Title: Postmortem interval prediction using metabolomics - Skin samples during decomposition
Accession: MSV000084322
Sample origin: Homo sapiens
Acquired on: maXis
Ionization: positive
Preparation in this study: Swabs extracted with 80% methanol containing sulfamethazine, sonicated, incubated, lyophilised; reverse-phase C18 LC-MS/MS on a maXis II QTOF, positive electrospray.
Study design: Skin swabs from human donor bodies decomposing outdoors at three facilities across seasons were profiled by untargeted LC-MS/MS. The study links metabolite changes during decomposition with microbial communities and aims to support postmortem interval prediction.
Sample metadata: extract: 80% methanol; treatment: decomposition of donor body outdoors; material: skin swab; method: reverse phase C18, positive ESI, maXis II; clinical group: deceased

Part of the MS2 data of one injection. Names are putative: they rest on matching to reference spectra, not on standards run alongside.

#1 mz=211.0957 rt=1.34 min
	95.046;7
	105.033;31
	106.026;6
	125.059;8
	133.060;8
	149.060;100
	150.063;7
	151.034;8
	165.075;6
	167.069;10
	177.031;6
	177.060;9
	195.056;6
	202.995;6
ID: Likely formula C11H14O4 ([M+H]+, ion C11H15O4+).
Assigned peaks: 105.033: C7H5O+; 125.059: C7H9O2+ (C4H6O2 lost); 149.060: C9H9O2+ (C2H6O2 lost); 167.069: C9H11O3+ (C2H4O lost)
Candidates for C11H14O4 [M+H]+, with the chance of each: 2-(2-Hydroxyethoxy)ethyl benzoate, O=C(OCCOCCO)c1ccccc1 46%; something else 54%

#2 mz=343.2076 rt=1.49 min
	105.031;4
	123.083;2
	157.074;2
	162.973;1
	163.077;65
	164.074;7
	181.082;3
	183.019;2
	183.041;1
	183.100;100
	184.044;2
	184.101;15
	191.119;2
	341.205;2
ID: The ion is C16H32NaO6+.
Assigned peaks: 163.077: C10H11O2+; 183.100: C8H16NaO3+

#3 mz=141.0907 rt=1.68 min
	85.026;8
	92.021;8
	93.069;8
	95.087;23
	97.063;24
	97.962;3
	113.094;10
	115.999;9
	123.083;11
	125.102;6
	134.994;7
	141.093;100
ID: Likely formula C8H12O2 ([M+H]+, ion C8H13O2+).
Assigned peaks: 93.069: C7H9+ (CH4O2 lost); 95.087: C7H11+ (CH2O2 lost); 97.063: C6H9O+ (C2H4O lost); 113.094: C7H13O+ (CO lost); 141.093: C8H13O2+ precursor
Candidates for C8H12O2 [M+H]+, with the chance of each: 3,3-dimethylcyclopentene-1-carboxylic acid, CC1(C)C=C(C(=O)O)CC1 11%; 5-oxooct-6-enal, CC=CC(=O)CCCC=O 4%; 6-methyl-5-oxohept-6-enal, C=C(C)C(=O)CCCC=O 4%; something else 81%

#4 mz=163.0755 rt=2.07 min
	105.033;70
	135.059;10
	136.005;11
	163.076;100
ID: The ion is C10H11O2+. Possibly formed in the source.
Assigned peaks: 105.033: C7H5O+ (C3H6O lost); 163.076: C10H11O2+ precursor

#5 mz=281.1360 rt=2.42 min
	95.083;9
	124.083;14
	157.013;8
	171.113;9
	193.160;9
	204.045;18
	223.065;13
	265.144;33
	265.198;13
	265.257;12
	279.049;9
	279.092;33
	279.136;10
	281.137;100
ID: Not annotated.

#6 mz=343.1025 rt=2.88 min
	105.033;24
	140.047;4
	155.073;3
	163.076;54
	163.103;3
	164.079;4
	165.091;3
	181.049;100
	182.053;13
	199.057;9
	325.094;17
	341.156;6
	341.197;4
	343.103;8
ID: The ion is C15H19O9+.
Assigned peaks: 105.033: C7H5O+; 163.076: C10H11O2+; 181.049: C9H9O4+; 325.094: C15H17O8+ (H2O lost); 343.103: C15H19O9+ precursor

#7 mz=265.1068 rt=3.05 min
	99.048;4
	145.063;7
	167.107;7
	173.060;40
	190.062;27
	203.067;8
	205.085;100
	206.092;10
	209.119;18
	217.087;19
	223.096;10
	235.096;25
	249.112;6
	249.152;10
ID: The ion is C14H17O5+.
Assigned peaks: 145.063: C10H9O+; 167.107: C10H15O2+ (C4H2O3 lost); 173.060: C11H9O2+ (C3H8O3 lost); 205.085: C12H13O3+ (C2H4O2 lost); 209.119: C12H17O3+ (C2O2 lost); 217.087: C13H13O3+ (CH4O2 lost); 223.096: C12H15O4+ (C2H2O lost); 235.096: C13H15O4+ (CH2O lost)
Candidates for C14H16O5 [M+H]+, with the chance of each: COC(=O)C=CC=Cc1cc(OC)c(O)c(OC)c1 13%; something else 87%

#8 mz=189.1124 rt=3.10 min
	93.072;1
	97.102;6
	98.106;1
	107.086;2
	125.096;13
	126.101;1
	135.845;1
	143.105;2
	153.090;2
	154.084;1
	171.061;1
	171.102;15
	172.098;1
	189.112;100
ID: [M+H]+, C9H16O4, O=C(O)CCCCCCCC(=O)O, Azelaic acid [level 2].
Assigned peaks: 97.102: C7H13+ (C2H4O4 lost); 107.086: C8H11+ (CH6O4 lost); 125.096: C8H13O+ (CH2O2 + H2O lost); 143.105: C8H15O2+ (CH2O2 lost); 153.090: C9H13O2+ (2 H2O lost); 171.102: C9H15O3+ (H2O lost); 189.112: C9H17O4+ precursor

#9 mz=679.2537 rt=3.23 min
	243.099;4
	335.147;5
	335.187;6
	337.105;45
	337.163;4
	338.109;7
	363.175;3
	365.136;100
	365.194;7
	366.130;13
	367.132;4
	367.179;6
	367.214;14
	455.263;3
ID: No confident match or formula.

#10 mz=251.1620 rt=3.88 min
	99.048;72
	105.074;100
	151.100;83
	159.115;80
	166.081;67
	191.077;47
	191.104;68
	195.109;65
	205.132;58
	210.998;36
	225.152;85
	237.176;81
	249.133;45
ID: Not annotated.

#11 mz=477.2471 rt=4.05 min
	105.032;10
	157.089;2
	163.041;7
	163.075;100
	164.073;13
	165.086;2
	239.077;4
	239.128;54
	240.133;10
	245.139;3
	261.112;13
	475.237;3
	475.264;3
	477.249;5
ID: The ion is C26H37O8+.
Assigned peaks: 105.032: C7H5O+; 163.075: C10H11O2+; 239.128: C13H19O4+; 261.112: C15H17O4+; 477.249: C26H37O8+ precursor

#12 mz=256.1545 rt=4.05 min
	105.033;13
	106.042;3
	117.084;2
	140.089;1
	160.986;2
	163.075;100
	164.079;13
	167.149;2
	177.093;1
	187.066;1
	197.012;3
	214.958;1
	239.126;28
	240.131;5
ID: Likely formula C13H18O4 ([M+NH4]+, ion C13H22NO4+).
Assigned peaks: 105.033: C7H5O+; 163.075: C10H11O2+ (C3H11NO2 lost); 239.126: C13H19O4+ (NH3 lost)
